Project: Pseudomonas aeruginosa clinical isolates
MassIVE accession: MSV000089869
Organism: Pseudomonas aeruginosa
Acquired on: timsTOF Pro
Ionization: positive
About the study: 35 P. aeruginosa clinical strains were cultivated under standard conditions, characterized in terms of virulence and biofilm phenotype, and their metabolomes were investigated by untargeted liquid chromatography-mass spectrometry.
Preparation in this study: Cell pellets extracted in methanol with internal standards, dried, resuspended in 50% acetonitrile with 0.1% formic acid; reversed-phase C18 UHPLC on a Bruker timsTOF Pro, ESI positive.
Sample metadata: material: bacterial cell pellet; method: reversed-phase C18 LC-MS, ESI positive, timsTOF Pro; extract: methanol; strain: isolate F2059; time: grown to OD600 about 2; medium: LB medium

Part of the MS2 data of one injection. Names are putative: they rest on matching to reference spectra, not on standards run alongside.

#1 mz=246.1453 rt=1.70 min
55.054 / 5% "C4H7+ (loss of C6H13N3O4)", 69.069 / 11% "C5H9+ (loss of C5H11N3O4)", 70.065 / 9% "C4H8N+ (loss of C6H12N2O4)", 72.081 / 30% "C4H10N+ (loss of C6H10N2O4)", 84.044 / 23% "C4H6NO+ (loss of C6H14N2O3)", 84.081 / 11% "C5H10N+ (loss of C5H10N2O4)", 86.096 / 100% "C5H12N+ (loss of C5H8N2O4)", 87.055 / 5% "C3H7N2O+ (loss of C7H13NO3)", 87.100 / 4%, 102.056 / 4% "C4H8NO2+ (loss of C6H12N2O2)", 118.086 / 9% "C5H12NO2+ (loss of C5H8N2O2)", 133.061 / 22% "C4H9N2O3+ (loss of C6H11NO)", 134.046 / 8% "C4H8NO4+ (loss of C6H12N2)", 148.061 / 4% "C5H10NO4+ (loss of C5H10N2)", 183.113 / 6% "C9H15N2O2+ (loss of CH5NO2)"
Interpretation: Ion C10H20N3O4+, likely [M+H]+ of C10H19N3O4; structure open. Likely class: Carboxylic acids and derivatives.
Possible structures for C10H19N3O4 [M+H]+ (probability): Ile-Asn, CCC(C)C(N)C(=O)NC(CC(N)=O)C(=O)O: 0.30; leucylasparagine, CC(C)CC(N)C(=O)NC(CC(N)=O)C(=O)O: 0.10; not listed: 0.60

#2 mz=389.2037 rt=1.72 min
56.049 / 5% "C3H6N+", 84.044 / 100% "C4H6NO+", 84.081 / 14% "C5H10N+", 85.047 / 5%, 86.096 / 69% "C5H12N+", 102.055 / 7% "C4H8NO2+", 129.066 / 8% "C5H9N2O2+", 129.101 / 5%, 130.049 / 33% "C5H8NO3+", 130.086 / 5% "C6H12NO2+", 132.102 / 28% "C6H14NO2+", 147.077 / 8% "C5H11N2O3+", 147.113 / 10% "C6H15N2O2+", 195.078 / 5%, 212.102 / 5% "C9H14N3O3+ (loss of C7H15NO4)", 213.088 / 6% "C9H13N2O4+ (loss of C7H16N2O3)", 215.139 / 5% "C10H19N2O3+ (loss of C6H10N2O4)", 223.072 / 9%, 240.097 / 13%, 241.082 / 44% "C10H13N2O5+ (loss of C6H16N2O2)", 242.087 / 8%, 258.109 / 37% "C10H16N3O5+ (loss of C6H13NO2)", 258.145 / 5% "C11H20N3O4+ (loss of C5H9NO3)", 276.158 / 5%
Interpretation: Ion C16H29N4O7+, likely [M+H]+ of C16H28N4O7; structure open.
Possible structures for C16H28N4O7 [M+H]+ (probability): Glu-Gln-Leu, CC(C)CC(NC(=O)C(CCC(N)=O)NC(=O)C(N)CCC(=O)O)C(=O)O: 0.13; not listed: 0.87

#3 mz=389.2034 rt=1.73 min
56.048 / 6%, 84.044 / 100% "C4H6NO+", 84.080 / 10% "C5H10N+", 85.047 / 8%, 86.096 / 51% "C5H12N+", 101.071 / 5% "C4H9N2O+", 102.055 / 6% "C4H8NO2+", 129.066 / 8% "C5H9N2O2+", 130.050 / 20% "C5H8NO3+", 130.087 / 10% "C6H12NO2+", 132.102 / 23% "C6H14NO2+", 147.076 / 18% "C5H11N2O3+", 147.114 / 12%, 195.075 / 7%, 212.102 / 4% "C9H14N3O3+ (loss of C7H15NO4)", 215.138 / 6% "C10H19N2O3+ (loss of C6H10N2O4)", 223.071 / 9%, 240.100 / 7%, 241.083 / 43% "C10H13N2O5+ (loss of C6H16N2O2)", 258.109 / 39% "C10H16N3O5+ (loss of C6H13NO2)", 258.145 / 4% "C11H20N3O4+ (loss of C5H9NO3)", 259.112 / 5%
Interpretation: Ion C16H29N4O7+, likely [M+H]+ of C16H28N4O7; structure open.
Possible structures for C16H28N4O7 [M+H]+ (probability): Glu-Gln-Leu, CC(C)CC(NC(=O)C(CCC(N)=O)NC(=O)C(N)CCC(=O)O)C(=O)O: 0.13; not listed: 0.87

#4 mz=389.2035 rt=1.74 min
84.044 / 100% "C4H6NO+", 84.080 / 5% "C5H10N+", 85.048 / 4%, 86.096 / 38% "C5H12N+", 129.066 / 10% "C5H9N2O2+", 130.050 / 18% "C5H8NO3+", 130.086 / 8% "C6H12NO2+", 132.102 / 22% "C6H14NO2+", 133.106 / 4%, 147.077 / 12% "C5H11N2O3+", 147.112 / 6% "C6H15N2O2+", 167.082 / 6% "C8H11N2O2+", 213.086 / 7%, 215.140 / 4%, 223.072 / 9%, 240.098 / 6% "C10H14N3O4+ (loss of C6H15NO3)", 241.081 / 30% "C10H13N2O5+ (loss of C6H16N2O2)", 242.082 / 5%, 258.109 / 28% "C10H16N3O5+ (loss of C6H13NO2)", 259.109 / 5%
Interpretation: Ion C16H29N4O7+, likely [M+H]+ of C16H28N4O7; structure open.
Possible structures for C16H28N4O7 [M+H]+ (probability): Glu-Gln-Leu, CC(C)CC(NC(=O)C(CCC(N)=O)NC(=O)C(N)CCC(=O)O)C(=O)O: 0.13; not listed: 0.87

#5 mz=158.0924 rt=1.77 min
55.017 / 5% "C3H3O+ (loss of C3H9N3O)", 56.945 / 6%, 56.966 / 5%, 70.065 / 100% "C4H8N+ (loss of C2H4N2O2)", 71.024 / 6% "C2H3N2O+ (loss of C4H9NO)", 71.049 / 5% "C4H7O+ (loss of C2H5N3O)", 72.986 / 4%, 77.040 / 5%, 79.021 / 6%, 84.081 / 33% "C5H10N+ (loss of CH2N2O2)", 85.075 / 6%, 88.993 / 13%, 97.075 / 6%, 99.052 / 5%, 106.993 / 7%, 112.087 / 73% "C5H10N3+ (loss of CH2O2)", 113.089 / 5%, 115.057 / 4%, 116.975 / 28%, 130.066 / 18%, 130.086 / 5%, 140.006 / 4%, 141.065 / 6%, 158.093 / 55% "C6H12N3O2+ (precursor)"
Interpretation: Ion formula C6H12N3O2+; adduct and structure open. Likely class: Carboxylic acids and derivatives. May be an in-source fragment.

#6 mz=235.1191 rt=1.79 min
54.034 / 6% "C3H4N+ (loss of C8H11N3O2)", 55.042 / 9%, 56.051 / 6%, 58.995 / 4%, 66.033 / 5%, 70.065 / 35% "C4H8N+ (loss of C7H7N3O2)", 71.067 / 9%, 81.045 / 37% "C4H5N2+ (loss of C7H10N2O2)", 82.052 / 25%, 83.060 / 37% "C4H7N2+ (loss of C7H8N2O2)", 93.045 / 46% "C5H5N2+ (loss of C6H10N2O2)", 95.062 / 6%, 110.072 / 91% "C5H8N3+ (loss of C6H7NO2)", 111.075 / 6%, 113.069 / 4%, 128.052 / 7%, 130.052 / 4%, 138.066 / 8% "C6H8N3O+ (loss of C5H7NO)", 146.060 / 35%, 148.059 / 5%, 162.102 / 16% "C9H12N3+ (loss of C2H3NO2)", 166.060 / 17% "C7H8N3O2+ (loss of C4H7N)", 190.098 / 5% "C10H12N3O+ (loss of CH3NO)", 198.920 / 4%, 207.124 / 16% "C10H15N4O+ (loss of CO)", 217.108 / 9% "C11H13N4O+ (loss of H2O)", 235.119 / 100% "C11H15N4O2+ (precursor)"
Interpretation: Level 3: C11H14N4O2 | [M+H]+ | Cyclo(his-pro) or isomer | O=C1NC(Cc2cnc[nH]2)C(=O)N2CCCC12

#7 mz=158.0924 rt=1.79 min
68.050 / 4% "C4H6N+ (loss of C2H6N2O2)", 70.065 / 87% "C4H8N+ (loss of C2H4N2O2)", 72.985 / 9%, 86.095 / 8%, 95.061 / 8% "C5H7N2+ (loss of CH5NO2)", 99.021 / 6%, 112.088 / 100% "C5H10N3+ (loss of CH2O2)", 113.070 / 12% "C5H9N2O+ (loss of CH3NO)", 113.089 / 7%, 116.976 / 9%, 130.065 / 19%, 141.065 / 8% "C6H9N2O2+ (loss of NH3)", 158.092 / 82% "C6H12N3O2+ (precursor)"
Interpretation: Ion C6H12N3O2+, likely [M+H]+ of C6H11N3O2; structure open. Likely class: Carboxylic acids and derivatives.
Possible structures for C6H11N3O2 [M+H]+ (probability): 2-amino-5-(cyanoamino)pentanoic acid, N#CNCCCC(N)C(=O)O: 0.30; NC1=NCCCC(C(=O)O)N1: 0.23; 2-amino-2-(propyliminomethylimino)acetic acid, CCCN=CN=C(N)C(=O)O: 0.04; not listed: 0.43

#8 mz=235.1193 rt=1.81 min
70.065 / 25% "C4H8N+ (loss of C7H7N3O2)", 81.044 / 14% "C4H5N2+ (loss of C7H10N2O2)", 82.053 / 13%, 83.060 / 18% "C4H7N2+ (loss of C7H8N2O2)", 93.045 / 11% "C5H5N2+ (loss of C6H10N2O2)", 110.072 / 88% "C5H8N3+ (loss of C6H7NO2)", 111.075 / 7%, 121.041 / 5% "C6H5N2O+ (loss of C5H10N2O)", 128.049 / 4%, 146.060 / 19%, 162.103 / 7% "C9H12N3+ (loss of C2H3NO2)", 166.061 / 8% "C7H8N3O2+ (loss of C4H7N)", 207.123 / 11%, 217.109 / 8% "C11H13N4O+ (loss of H2O)", 235.120 / 100% "C11H15N4O2+ (precursor)"
Interpretation: [M+H]+ of C11H14N4O2. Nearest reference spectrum Cyclo(his-pro), O=C1NC(Cc2cnc[nH]2)C(=O)N2CCCC12; the fit is partial, so an isomer is as likely.

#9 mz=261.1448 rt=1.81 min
84.081 / 10% "C5H10N+ (loss of C6H11NO5)", 86.096 / 100% "C5H12N+ (loss of C6H9NO5)", 87.100 / 6%, 132.102 / 64% "C6H14NO2+ (loss of C5H7NO3)"
Interpretation: Ion C11H21N2O5+, likely [M+H]+ of C11H20N2O5; structure open.
Possible structures for C11H20N2O5 [M+H]+ (probability): gamma-Glutamylleucine, CC(C)CC(NC(=O)CCC(N)C(=O)O)C(=O)O: 0.22; gamma-Glu-Ile, CCC(C)C(NC(=O)CCC(N)C(=O)O)C(=O)O: 0.09; 2-[[(4S)-4-amino-4-carboxybutanoyl]amino]hexanoic acid, CCCCC(NC(=O)CCC(N)C(=O)O)C(=O)O: 0.05; Glu-Leu, CC(C)CC(NC(=O)C(N)CCC(=O)O)C(=O)O: 0.04; not listed: 0.60

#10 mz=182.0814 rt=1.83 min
45.033 / 7%, 51.022 / 10%, 56.943 / 5%, 63.023 / 5%, 65.038 / 23% "C5H5+ (loss of C4H7NO3)", 77.038 / 36% "C6H5+ (loss of C3H7NO3)", 78.019 / 8%, 79.053 / 9%, 83.066 / 4%, 87.048 / 9%, 91.055 / 71% "C7H7+ (loss of C2H5NO3)", 92.057 / 10%, 94.041 / 5%, 95.049 / 42% "C6H7O+ (loss of C3H5NO2)", 96.043 / 10%, 103.050 / 5%, 105.047 / 9%, 107.050 / 48% "C7H7O+ (loss of C2H5NO2)", 108.080 / 4%, 118.065 / 5% "C8H8N+ (loss of CH2O2 + H2O)", 119.049 / 56% "C8H7O+ (loss of CH5NO2)", 119.067 / 7%, 120.083 / 6%, 123.044 / 54% "C7H7O2+ (loss of C2H5NO)", 127.086 / 11%, 136.076 / 100% "C8H10NO+ (loss of CH2O2)", 137.060 / 4% "C8H9O2+ (loss of CH3NO)", 137.079 / 7%, 147.045 / 34% "C9H7O2+ (loss of H2O + NH3)", 154.092 / 4%, 154.123 / 7%, 165.055 / 25% "C9H9O3+ (loss of NH3)"
Interpretation: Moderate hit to Tyrosine, NC(Cc1ccc(O)cc1)C(=O)O; C9H11NO3 as [M+H]+. The formula is firmer than the structure.

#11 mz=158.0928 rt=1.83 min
70.065 / 62% "C4H8N+ (loss of C2H4N2O2)", 72.986 / 4%, 112.087 / 100% "C5H10N3+ (loss of CH2O2)", 113.072 / 5% "C5H9N2O+ (loss of CH3NO)", 113.091 / 5%, 130.066 / 8%, 141.066 / 15% "C6H9N2O2+ (loss of NH3)", 158.093 / 82% "C6H12N3O2+ (precursor)"
Interpretation: Ion C6H12N3O2+, likely [M+H]+ of C6H11N3O2; structure open.
Possible structures for C6H11N3O2 [M+H]+ (probability): 2-amino-5-(cyanoamino)pentanoic acid, N#CNCCCC(N)C(=O)O: 0.30; NC1=NCCCC(C(=O)O)N1: 0.23; 2-amino-2-(propyliminomethylimino)acetic acid, CCCN=CN=C(N)C(=O)O: 0.04; not listed: 0.43

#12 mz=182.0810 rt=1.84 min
48.991 / 4%, 65.037 / 8%, 77.037 / 17%, 91.054 / 56% "C7H7+ (loss of C2H5NO3)", 92.058 / 6%, 95.049 / 15% "C6H7O+ (loss of C3H5NO2)", 96.044 / 13%, 103.054 / 7% "C8H7+ (loss of CH5NO3)", 105.045 / 21%, 107.050 / 11%, 117.057 / 4%, 119.050 / 28% "C8H7O+ (loss of CH5NO2)", 123.044 / 48% "C7H7O2+ (loss of C2H5NO)", 136.076 / 100% "C8H10NO+ (loss of CH2O2)", 147.045 / 19% "C9H7O2+ (loss of H2O + NH3)", 165.054 / 6% "C9H9O3+ (loss of NH3)"
Interpretation: Level 3: C9H11NO3 | [M+H]+ | Tyrosine or isomer | C(c1ccc(O)cc1)C(N)C(=O)O. (Organic acids and derivatives > Carboxylic acids and derivatives)

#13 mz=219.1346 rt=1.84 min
56.048 / 7%, 69.070 / 18% "C5H9+ (loss of C4H10N2O4)", 71.071 / 5%, 74.060 / 4% "C3H8NO+ (loss of C6H11NO3)", 84.043 / 11%, 86.096 / 100% "C5H12N+ (loss of C4H7NO4)", 87.099 / 11%, 155.081 / 7% "C7H11N2O2+ (loss of C2H8O2)"
Interpretation: Ion C9H19N2O4+, likely [M+H]+ of C9H18N2O4; structure open. Likely class: Carboxylic acids and derivatives.
Possible structures for C9H18N2O4 [M+H]+ (probability): isoleucylserine, CCC(C)C(N)C(=O)NC(CO)C(=O)O: 0.19; not listed: 0.81

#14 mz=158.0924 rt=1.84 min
68.049 / 5% "C4H6N+ (loss of C2H6N2O2)", 70.065 / 66% "C4H8N+ (loss of C2H4N2O2)", 95.061 / 5% "C5H7N2+ (loss of CH5NO2)", 112.087 / 100% "C5H10N3+ (loss of CH2O2)", 113.070 / 5% "C5H9N2O+ (loss of CH3NO)", 130.066 / 14%, 141.066 / 9% "C6H9N2O2+ (loss of NH3)", 158.093 / 59% "C6H12N3O2+ (precursor)"
Interpretation: Ion C6H12N3O2+, likely [M+H]+ of C6H11N3O2; structure open. Likely class: Carboxylic acids and derivatives.
Possible structures for C6H11N3O2 [M+H]+ (probability): 2-amino-5-(cyanoamino)pentanoic acid, N#CNCCCC(N)C(=O)O: 0.30; NC1=NCCCC(C(=O)O)N1: 0.23; 2-amino-2-(propyliminomethylimino)acetic acid, CCCN=CN=C(N)C(=O)O: 0.04; not listed: 0.43

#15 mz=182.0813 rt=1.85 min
53.039 / 5%, 65.038 / 27% "C5H5+ (loss of C4H7NO3)", 75.023 / 6%, 77.039 / 31% "C6H5+ (loss of C3H7NO3)", 79.056 / 5%, 87.046 / 8%, 91.055 / 78% "C7H7+ (loss of C2H5NO3)", 92.048 / 4%, 92.058 / 5%, 95.049 / 9% "C6H7O+ (loss of C3H5NO2)", 97.968 / 8%, 105.045 / 20%, 107.049 / 31% "C7H7O+ (loss of C2H5NO2)", 108.052 / 7%, 119.051 / 42%, 120.054 / 10%, 121.064 / 5% "C8H9O+ (loss of CH3NO2)", 122.070 / 6%, 123.044 / 70% "C7H7O2+ (loss of C2H5NO)", 124.047 / 13%, 136.076 / 100% "C8H10NO+ (loss of CH2O2)", 137.078 / 10%, 147.044 / 24% "C9H7O2+ (loss of H2O + NH3)", 165.055 / 8% "C9H9O3+ (loss of NH3)"
Interpretation: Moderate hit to Tyrosine, NC(Cc1ccc(O)cc1)C(=O)O; C9H11NO3 as [M+H]+. The formula is firmer than the structure.

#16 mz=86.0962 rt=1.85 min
45.052 / 4%, 56.050 / 25% "C3H6N+ (loss of C2H6)", 57.057 / 48%, 58.065 / 24% "C3H8N+ (loss of C2H4)", 69.032 / 3%, 69.070 / 44% "C5H9+ (loss of NH3)", 70.065 / 2% "C4H8N+ (loss of CH4)", 86.096 / 100% "C5H12N+ (precursor)"
Interpretation: Ion C5H12N+, likely [M+H]+ of C5H11N; structure open.
Possible structures for C5H11N [M+H]+ (probability): pentan-2-imine, CCCC(C)=N: 0.06; 2-methylbutan-1-imine, CCC(C)C=N: 0.06; not listed: 0.88

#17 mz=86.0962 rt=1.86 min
53.037 / 2%, 56.049 / 13% "C3H6N+ (loss of C2H6)", 57.057 / 50%, 58.065 / 3% "C3H8N+ (loss of C2H4)", 69.033 / 3%, 69.070 / 39% "C5H9+ (loss of NH3)", 70.066 / 6% "C4H8N+ (loss of CH4)", 70.073 / 4%, 71.072 / 5%, 86.096 / 100% "C5H12N+ (precursor)"
Interpretation: Ion formula C5H12N+; adduct and structure open.

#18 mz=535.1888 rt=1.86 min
56.050 / 11% "C3H6N+", 84.044 / 100% "C4H6NO+", 102.055 / 71% "C4H8NO2+", 103.059 / 5%, 130.050 / 14% "C5H8NO3+", 132.102 / 14% "C6H14NO2+", 133.105 / 4%, 148.061 / 33% "C5H10NO4+", 167.081 / 6% "C8H11N2O2+", 213.088 / 15% "C9H13N2O4+", 231.097 / 12%, 232.099 / 8%, 241.082 / 45% "C10H13N2O5+", 242.087 / 8%, 259.092 / 71% "C10H15N2O6+", 277.104 / 11% "C10H17N2O7+", 278.109 / 5%, 352.115 / 5% "C15H18N3O7+ (loss of C5H13NO6)", 370.121 / 8%
Interpretation: Ion C20H31N4O13+, likely [M+H]+ of C20H30N4O13; structure open.
Possible structures for C20H30N4O13 [M+H]+ (probability): NC(CCC(=O)O)C(=O)NC(CCC(=O)O)C(=O)NC(CCC(=O)O)C(=O)NC(CCC(=O)O)C(=O)O (in silico): 0.12; NC(CCC(=O)NC(CCC(=O)O)C(=O)NC(CCC(=O)NC(CCC(=O)O)C(=O)O)C(=O)O)C(=O)O: 0.06; NC(CCC(=O)O)C(=O)NC(CCC(=O)NC(CCC(=O)NC(CCC(=O)O)C(=O)O)C(=O)O)C(=O)O: 0.03; not listed: 0.79
